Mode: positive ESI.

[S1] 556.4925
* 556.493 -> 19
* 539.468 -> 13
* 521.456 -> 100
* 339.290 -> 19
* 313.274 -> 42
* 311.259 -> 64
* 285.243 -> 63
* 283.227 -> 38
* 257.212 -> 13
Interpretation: [M+NH4]+ of DG 30:1, C33H62O5 (rule-based lipid annotation). RT 404 s.
Peaks: 257.212 C15H29O3+; 283.227 C17H31O3+; 285.243 C17H33O3+; 311.259 C19H35O3+; 313.274 C19H37O3+; 339.290 C21H39O3+; 521.456 C33H61O4+ loss of H2O + NH3; 539.468 C33H63O5+ loss of NH3; 556.493 precursor

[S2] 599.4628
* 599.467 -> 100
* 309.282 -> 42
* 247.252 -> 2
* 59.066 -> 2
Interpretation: Best ion formula, uncertain: C36H64NaO5+. RT 404 s.
Peaks: 309.282 C20H37O2+; 599.467 precursor

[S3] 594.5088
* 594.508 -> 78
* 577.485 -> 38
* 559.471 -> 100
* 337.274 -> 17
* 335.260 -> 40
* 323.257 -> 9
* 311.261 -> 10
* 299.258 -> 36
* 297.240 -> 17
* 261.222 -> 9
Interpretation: diacylglycerol; DG 33:3; C36H64O5; [M+NH4]+. RT 407 s.
Peaks: 261.222 C18H29O+; 299.258 C18H35O3+; 311.261 C19H35O3+; 323.257 C20H35O3+; 335.260 C21H35O3+; 337.274 C21H37O3+; 559.471 C36H63O4+ loss of H2O + NH3; 577.485 C36H65O5+ loss of NH3; 594.508 precursor

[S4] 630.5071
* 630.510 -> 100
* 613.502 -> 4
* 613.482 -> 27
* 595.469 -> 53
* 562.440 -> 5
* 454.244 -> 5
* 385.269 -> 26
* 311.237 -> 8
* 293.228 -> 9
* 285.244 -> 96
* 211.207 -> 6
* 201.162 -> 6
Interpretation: Best ion formula, uncertain: C39H68NO5+. RT 407 s.
Peaks: 211.207 C14H27O+; 285.244 C17H33O3+; 293.228 C22H29+; 311.237 C22H31O+; 595.469 C39H63O4+ loss of H2O + NH3; 613.482 C39H65O5+ loss of NH3; 630.510 precursor

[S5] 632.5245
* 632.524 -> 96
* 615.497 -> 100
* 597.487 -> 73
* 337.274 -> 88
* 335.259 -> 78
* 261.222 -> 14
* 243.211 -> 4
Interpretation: DG 18:2_18:3, C39H66O5, [M+NH4]+; diacylglycerol by its class-specific fragments. RT 407 s.
Peaks: 243.211 C18H27+; 261.222 C18H29O+; 335.259 C21H35O3+; 337.274 C21H37O3+; 597.487 C39H65O4+ loss of H2O + NH3; 615.497 C39H67O5+ loss of NH3; 632.524 precursor

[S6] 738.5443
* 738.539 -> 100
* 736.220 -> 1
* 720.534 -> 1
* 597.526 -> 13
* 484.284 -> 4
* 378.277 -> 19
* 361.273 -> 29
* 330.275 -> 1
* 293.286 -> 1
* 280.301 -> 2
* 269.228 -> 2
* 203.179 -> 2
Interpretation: C42H77NO7P+; most likely C42H76NO7P as [M+H]+. No structure assigned. Likely class: Glycerophospholipids. Estimated probability 0.99. RT 407 s.
Peaks: 203.179 C15H23+; 269.228 C20H29+; 280.301 C19H38N+; 293.286 C20H37O+; 361.273 C23H37O3+; 484.284 C25H43NO6P+; 597.526 C40H69O3+; 720.534 C42H75NO6P+ loss of H2O; 738.539 precursor

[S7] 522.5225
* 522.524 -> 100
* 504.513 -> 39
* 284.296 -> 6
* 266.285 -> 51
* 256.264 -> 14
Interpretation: Composition C34H68NO2+; not identified further. Estimated probability 1.00. RT 411 s.
Peaks: 256.264 C16H34NO+; 266.285 C18H36N+; 284.296 C18H38NO+; 504.513 C34H66NO+ loss of H2O; 522.524 precursor

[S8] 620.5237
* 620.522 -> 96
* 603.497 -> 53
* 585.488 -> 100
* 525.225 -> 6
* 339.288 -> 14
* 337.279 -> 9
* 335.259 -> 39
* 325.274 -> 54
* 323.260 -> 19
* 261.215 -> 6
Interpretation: [M+NH4]+ of DG 35:4, C38H66O5 (rule-based lipid annotation). RT 417 s.
Peaks: 323.260 C20H35O3+; 325.274 C20H37O3+; 335.259 C21H35O3+; 339.288 C21H39O3+; 585.488 C38H65O4+ loss of H2O + NH3; 603.497 C38H67O5+ loss of NH3; 620.522 precursor

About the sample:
Organism: Homo sapiens
Method: positive ion mode
Dose: 1 uM
Time: 7 days
Material: white adipose tissue
Data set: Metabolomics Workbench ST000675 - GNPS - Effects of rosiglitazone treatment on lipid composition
Keywords: Metabolomics Workbench, ST000675, MS analysis
